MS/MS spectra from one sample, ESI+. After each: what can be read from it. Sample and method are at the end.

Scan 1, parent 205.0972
118.0650[366] C8H8N+ (piece *c1c[nH]c2ccccc12)
130.0650[32] C9H8N+ indolylmethyl (quinolinium)
132.0807[94] C9H10N+ (piece *Cc1c[nH]c2ccccc12)
142.0651[40] C10H8N+ loss of CH5NO2
143.0728[47]
144.0806[203] C10H10N+ loss of CH3NO2
146.0599[882] C9H8NO+ loss of C2H5NO
159.0915[105] C10H11N2+ tryptophan immonium
170.0598[63] C11H8NO+ loss of H2O + NH3
188.0704[1000] C11H10NO2+ loss of NH3
Which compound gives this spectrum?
C11H12N2O2, seen as [M+H]+. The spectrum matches Tryptophan, NC(Cc1c[nH]c2ccccc12)C(=O)O (MSI level 2). Regioisomers cannot be ruled out by MS2. Observed at 189 s.

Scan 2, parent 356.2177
81.0698[45] C6H9+
83.0603[107] C4H7N2+
93.0446[47] C5H5N2+
95.0605[125] C5H7N2+
110.0713[976] C5H8N3+
112.0873[52] C5H10N3+
116.0708[71] C5H10NO2+
156.0764[187] C6H10N3O2+
310.2114[202] C16H28N3O3+ loss of CH2O2
356.2174[1000] precursor
Identity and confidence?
C17H30N3O5+; most likely C17H29N3O5 as [M+H]+. No structure assigned. Likely class: Carboxylic acids and derivatives. (p = 0.86). Observed at 208 s.

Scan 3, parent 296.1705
69.0335[128] C4H5O+
81.0698[863] C6H9+
85.0283[831] C4H5O2+
97.0283[187] C5H5O2+ loss of C7H21NO5
99.0804[1000] C6H11O+ loss of C6H15NO6
127.0389[213] C6H7O3+ loss of C6H19NO4
145.0495[346] C6H9O4+ loss of C6H17NO3
163.0600[120] C6H11O5+ loss of C6H15NO2
164.0929[465]
279.1434[118] C12H23O7+ loss of NH3
Identity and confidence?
C12H26NO7+; most likely C12H22O7 as [M+NH4]+. No structure assigned. Likely class: Organooxygen compounds. (p = 0.99). Observed at 193 s.
Chance of each structure for C12H22O7 [M+NH4]+: OCC1OC(OC2CCCCC2O)C(O)C(O)C1O (in silico): 14%; OCC1OC(OC2CCC(O)CC2)C(O)C(O)C1O: 10%; other: 76%

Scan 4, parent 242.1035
79.0540[37]
107.0490[534] C7H7O+ loss of C5H5N5
136.0617[1000] C5H6N5+ loss of C7H6O
242.1026[144] precursor
What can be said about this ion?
C12H12N5O+; most likely C12H11N5O as [M+H]+. No structure assigned. Likely class: Imidazopyrimidines. (p = 1.00). Observed at 185 s.

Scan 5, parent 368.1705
105.0698[81] C8H9+
107.0490[178] C7H7O+
133.0647[1000] C9H9O+
149.0593[76] C9H9O2+
177.0545[217] C10H9O3+ loss of C8H17NO4
195.0652[129] C10H11O4+ loss of C8H15NO3
253.0843[59]
255.1011[96] C16H15O3+ loss of C2H11NO4
279.1013[188] C18H15O3+ loss of H11NO4
297.1118[151] C18H17O4+ loss of H9NO3
What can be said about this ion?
C18H26NO7+; most likely C18H22O7 as [M+NH4]+. No structure assigned. (p = 0.98). Observed at 217 s.
Chance of each structure for C18H22O7 [M+NH4]+: Oc1ccc(C(O)C(O)COCC(O)C(O)c2ccc(O)cc2)cc1: 21%; OCC(O)C(O)c1ccc(OC(CO)C(O)c2ccccc2)c(O)c1 (in silico): 3%; other: 76%

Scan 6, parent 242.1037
79.0541[32]
107.0490[533] C7H7O+ loss of C5H5N5
136.0617[1000] C5H6N5+ loss of C7H6O
242.1032[231] precursor
What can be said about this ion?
C12H12N5O+; most likely C12H11N5O as [M+H]+. No structure assigned. Likely class: Imidazopyrimidines. (p = 1.00). Observed at 197 s.

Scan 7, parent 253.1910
57.0700[33] C4H9+ loss of C10H16N2O2
67.0544[50] C5H7+ loss of C9H18N2O2
81.0699[204] C6H9+ loss of C8H16N2O2
84.0807[30] C5H10N+ loss of C9H15NO2
95.0853[29] C7H11+ loss of C7H14N2O2
114.0549[55] C5H8NO2+ loss of C9H17N
123.1168[674] C9H15+ loss of C5H10N2O2
135.0805[32] C9H11O+ loss of C5H14N2O
180.1019[434] C10H14NO2+ loss of C4H11N
253.1908[1000] precursor
What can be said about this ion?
Composition C14H25N2O2+; not identified further. (p = 0.99). Observed at 206 s.

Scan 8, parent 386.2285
83.0602[106] C4H7N2+
86.0963[49]
93.0446[89] C5H5N2+
95.0602[154] C5H7N2+
110.0712[979] C5H8N3+
111.0553[37]
112.0869[53] C5H10N3+
156.0766[184] C6H10N3O2+
340.2229[164] C17H30N3O4+ loss of CH2O2
386.2278[1000] precursor
Best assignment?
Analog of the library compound (CCCCCC(C)NC(Cc1cnc[nH]1)C(=O)O); mass difference +132.0423, +C5H8O4. Likely C18H31N3O6, observed as [M+H]+. Treat the relationship as a lead only. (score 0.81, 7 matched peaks). Observed at 204 s.

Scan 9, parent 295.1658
86.0963[43] C5H12N+
91.0541[197] C7H7+
119.0491[126] C8H7O+ loss of C7H16N2O3
120.0808[71] C8H10N+ loss of C7H13NO4
136.0756[1000] C8H10NO+ loss of C7H13NO3
166.0865[32] C9H12NO2+ loss of C6H11NO2
295.1646[67] precursor
Which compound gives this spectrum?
C15H22N2O4, seen as [M+H]+. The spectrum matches H-Tyr-Leu-OH, CC(C)CC(NC(=O)C(N)Cc1ccc(O)cc1)C(=O)O (MSI level 2). Could also be H-Tyr-Ile-OH (CCC(C)C(NC(=O)C(N)Cc1ccc(O)cc1)C(=O)O). Observed at 214 s.

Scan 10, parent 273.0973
57.0337[105] C3H5O+
107.0489[40] C7H7O+ loss of C5H10O6
139.0388[1000] C7H7O3+ loss of C5H10O4
153.0549[78] C8H9O3+ loss of C4H8O4
163.0388[36]
181.0495[520] C9H9O4+ loss of C3H8O3
195.0649[114] C10H11O4+ loss of C2H6O3
237.0741[94]
255.0863[169] C12H15O6+ loss of H2O
273.0973[179] precursor
Annotation?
C12H17O7+; most likely C12H16O7 as [M+H]+. No structure assigned. Likely class: Glycerolipids. (p = 0.92). Observed at 215 s.

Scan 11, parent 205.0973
118.0650[332] C8H8N+ (piece *c1c[nH]c2ccccc12)
132.0806[97] C9H10N+ (piece *Cc1c[nH]c2ccccc12)
142.0648[44] C10H8N+ loss of CH5NO2
143.0727[48]
144.0807[208] C10H10N+ loss of CH3NO2
146.0598[867] C9H8NO+ loss of C2H5NO
159.0914[100] C10H11N2+ tryptophan immonium
170.0598[63] C11H8NO+ loss of H2O + NH3
188.0703[1000] C11H10NO2+ loss of NH3
What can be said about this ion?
Tryptophan, C11H12N2O2, [M+H]+, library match (level 2). SMILES NC(Cc1c[nH]c2ccccc12)C(=O)O Regioisomers cannot be ruled out by MS2. Observed at 185 s.

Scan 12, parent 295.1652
84.0443[534] C4H6NO+
86.0963[1000] C5H12N+
120.0807[938] C8H10N+ loss of C7H13NO4
166.0862[353] C9H12NO2+ loss of C6H11NO2
182.0805[118] C9H12NO3+ loss of C6H11NO
189.1237[138] C8H17N2O3+ loss of C7H6O
231.1122[280] C13H15N2O2+ loss of C2H8O2
277.1182[325]
278.1122[172]
295.1658[133] precursor
Which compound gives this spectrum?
C15H23N2O4+; most likely C15H22N2O4 as [M+H]+. No structure assigned. Likely class: Carboxylic acids and derivatives. (p = 0.95). Observed at 198 s.

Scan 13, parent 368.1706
70.0651[255]
107.0493[128] C7H7O+
116.0705[315]
121.0283[117] C7H5O2+
133.0647[1000] C9H9O+
177.0547[205] C10H9O3+ loss of C8H17NO4
195.0649[150] C10H11O4+ loss of C8H15NO3
196.0605[162] C9H10NO4+ loss of C9H16O3
279.1011[182] C18H15O3+ loss of H11NO4
297.1115[148] C18H17O4+ loss of H9NO3
What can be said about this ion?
Composition C18H26NO7+; not identified further. (p = 0.92). Observed at 211 s.

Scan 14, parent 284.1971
69.0699[97] C5H9+
83.0601[47] C4H7N2+
93.0446[38]
95.0604[87] C5H7N2+ loss of C9H19NO3
99.0436[42] C5H7O2+ loss of C9H19N3O
110.0713[1000] C5H8N3+ loss of C9H18O3
112.0869[46] C5H10N3+ loss of C9H16O3
156.0765[184] C6H10N3O2+ loss of C8H16O
238.1915[209] C13H24N3O+ loss of CH2O2
284.1963[821] precursor
Which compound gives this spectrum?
C14H26N3O3+; most likely C14H25N3O3 as [M+H]+. No structure assigned. Likely class: Carboxylic acids and derivatives. (p = 0.95). Observed at 210 s.

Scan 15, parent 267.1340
56.0497[147] C3H6N+
58.0653[40] C3H8N+
74.0600[1000] C3H8NO+ loss of C10H11NO3
120.0808[444] C8H10N+ phenylalanine immonium
166.0860[342] C9H12NO2+ (piece *NC(Cc1ccccc1)C(=O)O)
221.1283[65] C12H17N2O2+ loss of CH2O2
249.1230[53] C13H17N2O3+ loss of H2O
267.1344[169] precursor
What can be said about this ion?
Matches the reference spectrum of H-Thr-Phe-OH. Formula C13H18N2O4, ion [M+H]+, structure CC(O)C(N)C(=O)NC(Cc1ccccc1)C(=O)O. Belongs to Organic acids and derivatives / Carboxylic acids and derivatives. Observed at 193 s.

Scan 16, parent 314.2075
71.0856[47] C5H11+
81.0698[29]
83.0603[96] C4H7N2+
93.0446[53] C5H5N2+
95.0603[163] C5H7N2+
110.0712[964] C5H8N3+
112.0867[57] C5H10N3+
156.0766[141] C6H10N3O2+ loss of C9H18O2
268.2012[223] C14H26N3O2+ loss of CH2O2
314.2068[1000] precursor
Which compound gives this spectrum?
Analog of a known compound (CCCCCC(CC)NC(Cc1cnc[nH]1)C(=O)O); mass difference +46.0055, +CH2O2. Formula C15H27N3O4, [M+H]+. The formula is firmer than the structure. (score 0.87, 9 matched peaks). Observed at 203 s.

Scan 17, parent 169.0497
81.0699[70] C6H9+ loss of C2O4
95.0853[40]
109.0283[38]
109.0648[86]
111.0076[189] C5H3O3+ loss of C3H6O
111.0803[43]
123.0804[82]
126.0311[265] C6H6O3+•
141.0546[1000] C7H9O3+ loss of CO
169.0494[599] precursor
Identity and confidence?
Composition C8H9O4+; not identified further. Likely class: Organooxygen compounds. (p = 1.00). Observed at 202 s.

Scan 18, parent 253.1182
60.0446[606] C2H6NO+ loss of C10H11NO3
83.0853[66] C6H11+ loss of C6H6N2O4
94.0846[58]
120.0808[1000] C8H10N+ loss of C4H7NO4
156.8327[68]
158.1461[61]
166.0862[671] C9H12NO2+ loss of C3H5NO2
207.1128[192] C11H15N2O2+ loss of CH2O2
253.1171[215] precursor
Annotation?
[M+H]+ of C12H16N2O4: Ser-phe, NC(CO)C(=O)NC(Cc1ccccc1)C(=O)O, or an isomer much like it. Likely class: Carboxylic acids and derivatives. (p = 0.92). Observed at 182 s.
Chance of each structure for C12H16N2O4 [M+H]+: Ser-phe, NC(CO)C(=O)NC(Cc1ccccc1)C(=O)O: 92%; other: 8%

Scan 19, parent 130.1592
57.0701[78] C4H9+ loss of C4H11N
74.0236[20]
74.0964[107] C4H12N+ loss of C4H8
86.0964[16]
87.0041[20]
88.1120[484] C5H14N+ loss of C3H6
130.1590[1000] precursor
Identity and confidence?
Composition C8H20N+; not identified further. Likely class: Organonitrogen compounds. (p = 1.00). Observed at 197 s.

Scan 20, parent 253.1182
60.0445[799] C2H6NO+ loss of C10H11NO3
87.0548[33] C3H7N2O+ loss of C9H10O3
120.0807[1000] C8H10N+ loss of C4H7NO4
131.0490[38] C9H7O+ loss of C3H10N2O3
149.0601[46] C9H9O2+ loss of C3H8N2O2
162.0911[35] C10H12NO+ loss of C2H5NO3
166.0861[570] C9H12NO2+ loss of C3H5NO2
207.1123[154] C11H15N2O2+ loss of CH2O2
253.1185[213] precursor
What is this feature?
C12H16N2O4, [M+H]+: Ser-phe or an isomer (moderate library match). NC(CO)C(=O)NC(Cc1ccccc1)C(=O)O. Belongs to Carboxylic acids and derivatives. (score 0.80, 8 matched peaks). Observed at 190 s.

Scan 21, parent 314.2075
70.0652[51]
81.0700[37]
83.0603[87] C4H7N2+
93.0447[48] C5H5N2+
95.0603[150] C5H7N2+
110.0712[895] C5H8N3+
112.0868[52] C5H10N3+
156.0765[144] C6H10N3O2+ loss of C9H18O2
268.2014[239] C14H26N3O2+ loss of CH2O2
314.2068[1000] precursor
What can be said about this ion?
Level 3: related to the [M+H]+ ion of a known compound, CCCCCC(CC)NC(Cc1cnc[nH]1)C(=O)O, with +CH2O2 (+46.0055 Da). That gives C15H27N3O4 ([M+H]+). The formula is firmer than the structure. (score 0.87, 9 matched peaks). Observed at 210 s.

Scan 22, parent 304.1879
56.0497[174] C3H6N+
74.0600[869] C3H8NO+
86.0963[473] C5H12N+
100.0755[353] C5H10NO+
101.0711[141] C4H9N2O+
107.0491[966] C7H7O+ loss of C6H19N3O4
113.0594[170] C6H9O2+ loss of C7H17N3O3
132.1018[355] C6H14NO2+ loss of C7H12N2O3
145.0970[880] C6H13N2O2+ loss of C7H13NO3
173.0920[1000] C7H13N2O3+ loss of C6H13NO2
Which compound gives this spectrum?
C13H26N3O5+; most likely C13H25N3O5 as [M+H]+. No structure assigned. (p = 0.94). Observed at 201 s.

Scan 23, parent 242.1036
107.0490[656] C7H7O+ loss of C5H5N5
136.0617[1000] C5H6N5+ loss of C7H6O
242.1030[173] precursor
What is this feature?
C12H12N5O+; most likely C12H11N5O as [M+H]+. No structure assigned. (p = 1.00). Observed at 189 s.

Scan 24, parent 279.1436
69.0335[82] C4H5O+
81.0698[630] C6H9+ loss of C6H14O7
85.0283[631] C4H5O2+ loss of C8H18O5
97.0284[109] C5H5O2+ loss of C7H18O5
99.0803[508] C6H11O+ loss of C6H12O6
127.0388[109] C6H7O3+ loss of C6H16O4
145.0492[188] C6H9O4+ loss of C6H14O3
149.0232[1000] C8H5O3+ loss of C4H18O4
201.0463[375]
219.0569[371]
What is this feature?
C12H23O7+; most likely C12H22O7 as [M+H]+. No structure assigned. Likely class: Organooxygen compounds. (p = 0.99). Observed at 190 s.
Chance of each structure for C12H22O7 [M+H]+: OCC1OC(OC2CCC(O)CC2)C(O)C(O)C1O: 14%; OCC1OC(OC2CCCCC2O)C(O)C(O)C1O (in silico): 9%; other: 77%

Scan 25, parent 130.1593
57.0701[63] C4H9+ loss of C4H11N
74.0236[42]
74.0963[80] C4H12N+ loss of C4H8
77.9987[29]
84.0807[19]
87.0040[112]
88.1120[538] C5H14N+ loss of C3H6
113.9639[29]
130.1589[1000] precursor
What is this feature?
Composition C8H20N+; not identified further. Likely class: Organonitrogen compounds. (p = 1.00). Observed at 216 s.

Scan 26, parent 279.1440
69.0334[159] C4H5O+
81.0698[820] C6H9+ loss of C6H14O7
85.0284[1000] C4H5O2+ loss of C8H18O5
97.0284[220] C5H5O2+ loss of C7H18O5
99.0804[532] C6H11O+ loss of C6H12O6
127.0389[193] C6H7O3+ loss of C6H16O4
145.0495[306] C6H9O4+ loss of C6H14O3
149.0233[622] C8H5O3+ loss of C4H18O4
201.0463[256]
219.0566[300]
What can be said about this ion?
C12H23O7+; most likely C12H22O7 as [M+H]+. No structure assigned. (p = 0.99). Observed at 201 s.
Chance of each structure for C12H22O7 [M+H]+: OCC1OC(OC2CCC(O)CC2)C(O)C(O)C1O: 14%; OCC1OC(OC2CCCCC2O)C(O)C(O)C1O (in silico): 9%; other: 77%

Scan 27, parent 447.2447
60.0445[172] C2H6NO+
72.0807[1000] C4H10N+
84.0443[114] C4H6NO+
86.0963[366] C5H12N+
102.0549[244] C4H8NO2+
132.1018[169] C6H14NO2+
173.1286[84] C8H17N2O2+
201.1231[321] C9H17N2O3+
219.1337[361] C9H19N2O4+
229.1182[326] C10H17N2O4+
Which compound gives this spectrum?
C19H35N4O8+; most likely C19H34N4O8 as [M+H]+. No structure assigned. (p = 1.00). Observed at 216 s.
Chance of each structure for C19H34N4O8 [M+H]+: CC(C)CC(NC(=O)C(CO)NC(=O)C(CCC(=O)O)NC(=O)C(N)C(C)C)C(=O)O (in silico): 19%; other: 81%

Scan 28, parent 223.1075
103.0542[39] C8H7+ loss of C3H8N2O3
120.0807[1000] C8H10N+ phenylalanine immonium
131.0491[38] C9H7O+ loss of C2H8N2O2
149.0234[44]
166.0861[376] C9H12NO2+ (piece *NC(Cc1ccccc1)C(=O)O)
177.1025[160] C10H13N2O+ loss of CH2O2
223.1107[63]
What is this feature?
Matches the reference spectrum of Glycyl-L-phenylalanine. Formula C11H14N2O3, ion [M+H]+, structure NCC(=O)NC(Cc1ccccc1)C(=O)O. Stereochemistry is not determined. Compound class: Organic acids and derivatives / Carboxylic acids and derivatives. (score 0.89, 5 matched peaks). Observed at 184 s.

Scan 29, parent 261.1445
56.0498[67] C3H6N+
84.0443[997] C4H6NO+ loss of C7H15NO4
86.0963[1000] C5H12N+ loss of C6H9NO5
102.0550[167] C4H8NO2+ loss of C7H13NO3
129.0661[50] C5H9N2O2+ loss of C6H12O3
132.1016[522] C6H14NO2+ loss of C5H7NO3
149.9353[49]
197.1285[593] C10H17N2O2+ loss of CH2O2 + H2O
225.1230[80] C11H17N2O3+ loss of 2 H2O
243.1333[916] C11H19N2O4+ loss of H2O
Annotation?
C11H21N2O5+; most likely C11H20N2O5 as [M+H]+. No structure assigned. Likely class: Carboxylic acids and derivatives. (p = 0.98). Observed at 181 s.
Chance of each structure for C11H20N2O5 [M+H]+: glutamylisoleucine, CCC(C)C(NC(=O)C(N)CCC(=O)O)C(=O)O: 43%; Glu-Leu, CC(C)CC(NC(=O)C(N)CCC(=O)O)C(=O)O: 3%; gamma-Glu-Ile, CCC(C)C(NC(=O)CCC(N)C(=O)O)C(=O)O: 3%; other: 51%

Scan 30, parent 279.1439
61.0285[87] C2H5O2+
69.0335[146] C4H5O+
81.0698[1000] C6H9+ loss of C6H14O7
85.0283[909] C4H5O2+ loss of C8H18O5
97.0283[195] C5H5O2+ loss of C7H18O5
99.0804[784] C6H11O+ loss of C6H12O6
127.0389[215] C6H7O3+ loss of C6H16O4
145.0495[294] C6H9O4+ loss of C6H14O3
149.0232[165] C8H5O3+ loss of C4H18O4
219.0569[83]
Annotation?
C12H23O7+; most likely C12H22O7 as [M+H]+. No structure assigned. Likely class: Organooxygen compounds. (p = 0.99). Observed at 197 s.
Chance of each structure for C12H22O7 [M+H]+: OCC1OC(OC2CCC(O)CC2)C(O)C(O)C1O: 14%; OCC1OC(OC2CCCCC2O)C(O)C(O)C1O (in silico): 9%; other: 77%

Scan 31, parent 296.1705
69.0335[136] C4H5O+
81.0698[911] C6H9+
85.0283[946] C4H5O2+
97.0284[204] C5H5O2+ loss of C7H21NO5
99.0804[1000] C6H11O+ loss of C6H15NO6
109.0285[79] C6H5O2+ loss of C6H21NO5
127.0389[229] C6H7O3+ loss of C6H19NO4
145.0495[399] C6H9O4+ loss of C6H17NO3
163.0599[183] C6H11O5+ loss of C6H15NO2
279.1432[146] C12H23O7+ loss of NH3
Best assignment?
C12H26NO7+; most likely C12H22O7 as [M+NH4]+. No structure assigned. Likely class: Organooxygen compounds. (p = 0.97). Observed at 197 s.
Chance of each structure for C12H22O7 [M+NH4]+: OCC1OC(OC2CCCCC2O)C(O)C(O)C1O (in silico): 14%; OCC1OC(OC2CCC(O)CC2)C(O)C(O)C1O: 10%; other: 76%

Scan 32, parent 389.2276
70.0651[217] C4H8N+
72.0808[151] C4H10N+
82.0651[199] C5H8N+
84.0807[1000] C5H10N+
98.0963[198] C6H12N+
128.0705[370] C6H10NO2+
130.0862[323] C6H12NO2+
142.0862[153] C7H12NO2+
203.1025[260] C8H15N2O4+ loss of C10H18O3
389.2266[486] precursor
Annotation?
C18H33N2O7+; most likely C18H32N2O7 as [M+H]+. No structure assigned. Likely class: Carboxylic acids and derivatives. (p = 0.93). Observed at 215 s.

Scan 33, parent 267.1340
56.0497[170] C3H6N+
57.0336[31] C3H5O+
58.0653[47] C3H8N+
74.0599[1000] C3H8NO+ loss of C10H11NO3
84.0442[48] C4H6NO+ loss of C9H13NO3
120.0806[505] C8H10N+ phenylalanine immonium
166.0861[440] C9H12NO2+ (piece *NC(Cc1ccccc1)C(=O)O)
221.1280[74] C12H17N2O2+ loss of CH2O2
249.1234[56] C13H17N2O3+ loss of H2O
267.1332[205] precursor
Best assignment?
Putatively H-Thr-Phe-OH (C13H18N2O4, [M+H]+): C(C)(O)C(N)C(=O)NC(Cc1ccccc1)C(=O)O. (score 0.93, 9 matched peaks). Observed at 196 s.

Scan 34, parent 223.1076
120.0807[1000] C8H10N+ phenylalanine immonium
149.0231[36]
166.0860[360] C9H12NO2+ (piece *NC(Cc1ccccc1)C(=O)O)
177.1019[144] C10H13N2O+ loss of CH2O2
223.1095[33] precursor
Which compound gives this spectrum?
C11H14N2O3, seen as [M+H]+. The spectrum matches Glycyl-L-phenylalanine, NCC(=O)NC(Cc1ccccc1)C(=O)O (MSI level 2). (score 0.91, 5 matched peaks). Observed at 188 s.

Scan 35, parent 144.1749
57.0701[134] C4H9+ loss of C5H13N
62.9291[32]
84.9594[27]
88.1119[131] C5H14N+ loss of C4H8
98.0599[64]
100.1119[26] C6H14N+ loss of C3H8
102.1276[241] C6H16N+ loss of C3H6
116.9722[41]
121.9660[104]
144.1746[1000] precursor
Which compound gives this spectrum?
C9H22N+; most likely C9H21N as [M+H]+. No structure assigned. Likely class: Organonitrogen compounds. (p = 0.98). Observed at 203 s.
Chance of each structure for C9H21N [M+H]+: Tripropylamine, CCCN(CCC)CCC: 47%; N-butyl-N-methylbutan-1-amine, CCCCN(C)CCCC: 5%; other: 48%

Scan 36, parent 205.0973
118.0650[336] C8H8N+ (piece *c1c[nH]c2ccccc12)
132.0807[102] C9H10N+ (piece *Cc1c[nH]c2ccccc12)
142.0649[40] C10H8N+ loss of CH5NO2
143.0728[44]
144.0807[182] C10H10N+ loss of CH3NO2
146.0599[859] C9H8NO+ loss of C2H5NO
159.0916[96] C10H11N2+ tryptophan immonium
170.0601[69] C11H8NO+ loss of H2O + NH3
188.0704[1000] C11H10NO2+ loss of NH3
Identity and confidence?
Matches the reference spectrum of Tryptophan. Formula C11H12N2O2, ion [M+H]+, structure NC(Cc1c[nH]c2ccccc12)C(=O)O. Observed at 192 s.

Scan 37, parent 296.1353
81.0698[134]
85.0283[117] C4H5O2+
86.0962[51]
99.0803[142]
145.0499[57]
164.0929[1000] C7H10N5+ loss of C5H8O4
296.1352[268] precursor
Identity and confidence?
Level 3: related to the [M+H]+ ion of Puromycin aminonucleoside, CN(C)c1ncnc2c1ncn2C1OC(CO)C(N)C1O, with +O -HN (+0.9840 Da). That gives C12H17N5O4 ([M+H]+). The scaffold is a hypothesis. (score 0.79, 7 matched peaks). Observed at 188 s.

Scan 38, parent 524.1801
69.0335[74] C4H5O+
85.0285[66] C4H5O2+
86.0963[57]
97.0282[75] C5H5O2+
119.0489[79] C8H7O+
123.0440[222] C7H7O2+
147.0439[1000] C9H7O2+
165.0547[126] C9H9O3+
267.0862[78] C13H15O6+
309.0964[478] C15H17O7+
Which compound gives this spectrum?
Precursor ion composition C21H34NO12S+; no structure assigned. Observed at 217 s.

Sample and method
Organism: Mus musculus
Mass spectrometer: Q Exactive
Project: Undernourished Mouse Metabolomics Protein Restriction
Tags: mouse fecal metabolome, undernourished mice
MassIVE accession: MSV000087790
